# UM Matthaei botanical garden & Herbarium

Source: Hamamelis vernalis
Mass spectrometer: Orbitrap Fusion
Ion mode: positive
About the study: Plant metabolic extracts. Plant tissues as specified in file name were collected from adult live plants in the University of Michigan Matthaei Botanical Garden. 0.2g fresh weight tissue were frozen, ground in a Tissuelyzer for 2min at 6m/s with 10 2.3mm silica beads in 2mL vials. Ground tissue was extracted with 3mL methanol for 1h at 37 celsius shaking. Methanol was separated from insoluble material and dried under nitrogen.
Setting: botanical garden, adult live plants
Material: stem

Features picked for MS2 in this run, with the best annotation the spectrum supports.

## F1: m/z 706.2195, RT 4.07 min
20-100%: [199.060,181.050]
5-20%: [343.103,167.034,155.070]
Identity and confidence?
C29H40NO19+; most likely C29H36O19 as [M+NH4]+. No structure assigned. Likely class: Tannins.
Assigned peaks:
343.103 C15H19O9+
199.060 C9H11O5+
181.050 C9H9O4+
167.034 C8H7O4+
155.070 C8H11O3+

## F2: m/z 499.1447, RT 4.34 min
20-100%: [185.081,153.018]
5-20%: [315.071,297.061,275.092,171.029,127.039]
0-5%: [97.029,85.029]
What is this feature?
Ion formula C22H27O13+; adduct and structure open. Likely class: Organooxygen compounds.
Assigned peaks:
315.071 C13H15O9+
297.061 C13H13O8+
275.092 C15H15O5+
185.081 C9H13O4+
171.029 C7H7O5+
153.018 C7H5O4+
127.039 C6H7O3+
97.029 C5H5O2+

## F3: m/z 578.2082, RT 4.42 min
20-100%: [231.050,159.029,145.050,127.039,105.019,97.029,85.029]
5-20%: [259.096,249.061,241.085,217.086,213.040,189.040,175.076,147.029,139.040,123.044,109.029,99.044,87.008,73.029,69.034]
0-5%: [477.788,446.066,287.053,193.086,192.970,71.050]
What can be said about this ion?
C24H36NO15+; most likely C24H32O15 as [M+NH4]+. No structure assigned.
Assigned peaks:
259.096 C15H15O4+
249.061 C9H13O8+
241.085 C15H13O3+
231.050 C9H11O7+
217.086 C13H13O3+
213.040 C9H9O6+
193.086 C11H13O3+
189.040 C7H9O6+
175.076 C11H11O2+
159.029 C6H7O5+
147.029 C5H7O5+
145.050 C6H9O4+
139.040 C7H7O3+
127.039 C6H7O3+
123.044 C7H7O2+
109.029 C6H5O2+
105.019 C3H5O4+
99.044 C5H7O2+
97.029 C5H5O2+
87.008 C3H3O3+
85.029 C4H5O2+
73.029 C3H5O2+
71.050 C4H7O+
69.034 C4H5O+

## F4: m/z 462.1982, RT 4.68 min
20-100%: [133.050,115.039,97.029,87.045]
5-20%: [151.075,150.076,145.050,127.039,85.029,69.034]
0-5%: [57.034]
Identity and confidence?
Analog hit: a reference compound | CC(C)=CCc1cc(OC2OC(COC3OCC(O)(CO)C3O)C(O)C(O)C2O)ccc1O | [M+NH4]+ | delta -28.0313 | -C2H4. 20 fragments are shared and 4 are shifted. So [M+NH4]+ of C20H28O11. The formula is firmer than the structure.
Assigned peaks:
151.075 C9H11O2+
150.076 C5H12NO4+
145.050 C6H9O4+
133.050 C5H9O4+
127.039 C6H7O3+
115.039 C5H7O3+
97.029 C5H5O2+
87.045 C4H7O2+
85.029 C4H5O2+
69.034 C4H5O+
57.034 C3H5O+

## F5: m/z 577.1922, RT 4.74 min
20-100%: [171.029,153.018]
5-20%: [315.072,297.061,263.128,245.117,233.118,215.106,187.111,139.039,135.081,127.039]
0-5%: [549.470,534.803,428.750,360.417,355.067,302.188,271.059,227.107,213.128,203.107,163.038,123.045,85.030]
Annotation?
Ion formula C28H33O13+; adduct and structure open.
Assigned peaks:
315.072 C13H15O9+
297.061 C13H13O8+
263.128 C15H19O4+
245.117 C15H17O3+
233.118 C14H17O3+
215.106 C14H15O2+
203.107 C13H15O2+
187.111 C13H15O+
171.029 C7H7O5+
163.038 C9H7O3+
153.018 C7H5O4+
139.039 C7H7O3+
135.081 C9H11O+
127.039 C6H7O3+
123.045 C7H7O2+

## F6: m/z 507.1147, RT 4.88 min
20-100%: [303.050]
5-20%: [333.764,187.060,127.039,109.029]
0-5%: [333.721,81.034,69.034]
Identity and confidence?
[M+H]+, C23H22O13, CC(=O)OCC1OC(Oc2c(-c3ccc(O)c(O)c3)oc3cc(O)cc(O)c3c2=O)C(O)C(O)C1O, Quercetin-3-O-glucosyl-6''-acetate [level 2] A positional isomer or stereoisomer could give the same spectrum. Belongs to Phenylpropanoids and polyketides > Flavonoids.
Assigned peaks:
303.050 C15H11O7+
187.060 C8H11O5+
127.039 C6H7O3+
109.029 C6H5O2+
81.034 C5H5O+

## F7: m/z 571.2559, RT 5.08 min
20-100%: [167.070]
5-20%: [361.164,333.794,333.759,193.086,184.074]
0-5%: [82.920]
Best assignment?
Ion formula C31H39O10+; adduct and structure open.
Assigned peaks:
361.164 C20H25O6+
193.086 C11H13O3+
167.070 C9H11O3+

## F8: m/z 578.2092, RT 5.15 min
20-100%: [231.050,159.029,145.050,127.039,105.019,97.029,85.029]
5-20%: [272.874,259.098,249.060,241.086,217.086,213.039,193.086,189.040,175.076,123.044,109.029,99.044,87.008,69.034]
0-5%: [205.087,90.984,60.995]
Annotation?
C24H36NO15+; most likely C24H32O15 as [M+NH4]+. No structure assigned.
Assigned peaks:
259.098 C15H15O4+
249.060 C9H13O8+
241.086 C15H13O3+
231.050 C9H11O7+
217.086 C13H13O3+
213.039 C9H9O6+
205.087 C12H13O3+
193.086 C11H13O3+
189.040 C7H9O6+
175.076 C11H11O2+
159.029 C6H7O5+
145.050 C6H9O4+
127.039 C6H7O3+
123.044 C7H7O2+
109.029 C6H5O2+
105.019 C3H5O4+
99.044 C5H7O2+
97.029 C5H5O2+
87.008 C3H3O3+
85.029 C4H5O2+
69.034 C4H5O+

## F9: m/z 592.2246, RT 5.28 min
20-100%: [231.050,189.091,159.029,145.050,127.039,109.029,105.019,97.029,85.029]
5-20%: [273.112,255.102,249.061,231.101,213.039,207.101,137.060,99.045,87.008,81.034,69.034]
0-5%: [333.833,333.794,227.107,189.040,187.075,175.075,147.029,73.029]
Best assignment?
C25H38NO15+; most likely C25H34O15 as [M+NH4]+. No structure assigned.
Assigned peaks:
273.112 C16H17O4+
255.102 C16H15O3+
249.061 C9H13O8+
231.101 C14H15O3+
231.050 C9H11O7+
213.039 C9H9O6+
207.101 C12H15O3+
189.091 C12H13O2+
189.040 C7H9O6+
159.029 C6H7O5+
147.029 C5H7O5+
145.050 C6H9O4+
137.060 C8H9O2+
127.039 C6H7O3+
109.029 C6H5O2+
105.019 C3H5O4+
99.045 C5H7O2+
97.029 C5H5O2+
87.008 C3H3O3+
85.029 C4H5O2+
81.034 C5H5O+
73.029 C3H5O2+
69.034 C4H5O+

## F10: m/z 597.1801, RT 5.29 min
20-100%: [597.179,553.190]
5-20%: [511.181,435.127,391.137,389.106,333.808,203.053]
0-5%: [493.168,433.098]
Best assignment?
C25H34NaO15+; most likely C25H34O15 as [M+Na]+. No structure assigned.
Assigned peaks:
597.179 C25H34NaO15+ precursor
553.190 C24H34NaO13+ (CO2 lost)
435.127 C19H24NaO10+
391.137 C18H24NaO8+
389.106 C14H22NaO11+
203.053 C6H12NaO6+

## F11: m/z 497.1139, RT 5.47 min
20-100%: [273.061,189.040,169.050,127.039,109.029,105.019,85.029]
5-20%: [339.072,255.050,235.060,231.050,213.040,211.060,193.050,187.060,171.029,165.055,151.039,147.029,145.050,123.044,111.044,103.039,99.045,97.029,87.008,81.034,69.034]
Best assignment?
Ion formula probably C18H25O16+.
Assigned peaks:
339.072 C15H15O9+
273.061 C11H13O8+
255.050 C11H11O7+
235.060 C12H11O5+
231.050 C9H11O7+
213.040 C9H9O6+
211.060 C10H11O5+
193.050 C10H9O4+
189.040 C7H9O6+
187.060 C8H11O5+
171.029 C7H7O5+
169.050 C8H9O4+
165.055 C9H9O3+
151.039 C8H7O3+
147.029 C5H7O5+
145.050 C6H9O4+
127.039 C6H7O3+
123.044 C7H7O2+
111.044 C6H7O2+
109.029 C6H5O2+
105.019 C3H5O4+
103.039 C4H7O3+
99.045 C5H7O2+
97.029 C5H5O2+
87.008 C3H3O3+
85.029 C4H5O2+
81.034 C5H5O+
69.034 C4H5O+

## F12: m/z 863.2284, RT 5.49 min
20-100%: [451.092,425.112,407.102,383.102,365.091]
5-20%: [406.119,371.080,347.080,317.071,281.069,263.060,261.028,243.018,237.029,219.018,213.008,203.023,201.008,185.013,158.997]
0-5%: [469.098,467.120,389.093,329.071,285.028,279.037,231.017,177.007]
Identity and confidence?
Not annotated.

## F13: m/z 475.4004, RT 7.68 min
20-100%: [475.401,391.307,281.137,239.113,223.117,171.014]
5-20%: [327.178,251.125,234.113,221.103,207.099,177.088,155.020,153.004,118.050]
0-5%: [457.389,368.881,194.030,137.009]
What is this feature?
Unknown.

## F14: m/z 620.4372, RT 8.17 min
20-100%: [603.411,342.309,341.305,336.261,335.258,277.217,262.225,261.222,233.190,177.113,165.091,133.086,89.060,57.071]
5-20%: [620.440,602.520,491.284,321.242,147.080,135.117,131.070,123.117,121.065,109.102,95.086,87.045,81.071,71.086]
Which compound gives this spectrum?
C32H62NO10+; most likely C32H58O10 as [M+NH4]+. No structure assigned.
Assigned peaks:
620.440 C32H62NO10+ precursor
603.411 C32H59O10+ (NH3 lost)
491.284 C24H43O10+
341.305 C21H41O3+
335.258 C21H35O3+
321.242 C20H33O3+
277.217 C18H29O2+
261.222 C18H29O+
233.190 C16H25O+
177.113 C8H17O4+
165.091 C10H13O2+
147.080 C10H11O+
135.117 C10H15+
133.086 C6H13O3+
131.070 C6H11O3+
123.117 C9H15+
121.065 C8H9O+
109.102 C8H13+
95.086 C7H11+
89.060 C4H9O2+
87.045 C4H7O2+
81.071 C6H9+
71.086 C5H11+
57.071 C4H9+
Ranked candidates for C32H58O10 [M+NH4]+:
Igepal CA, CC(C)(C)CC(C)(C)c1ccc(OCCOCCOCCOCCOCCOCCOCCOCCOCCO)cc1 (0.22)
CCCCCCCCc1ccc(OCCOCCOCCOCCOCCOCCOCCOCCOCCO)cc1 (0.10)
not listed (0.68)
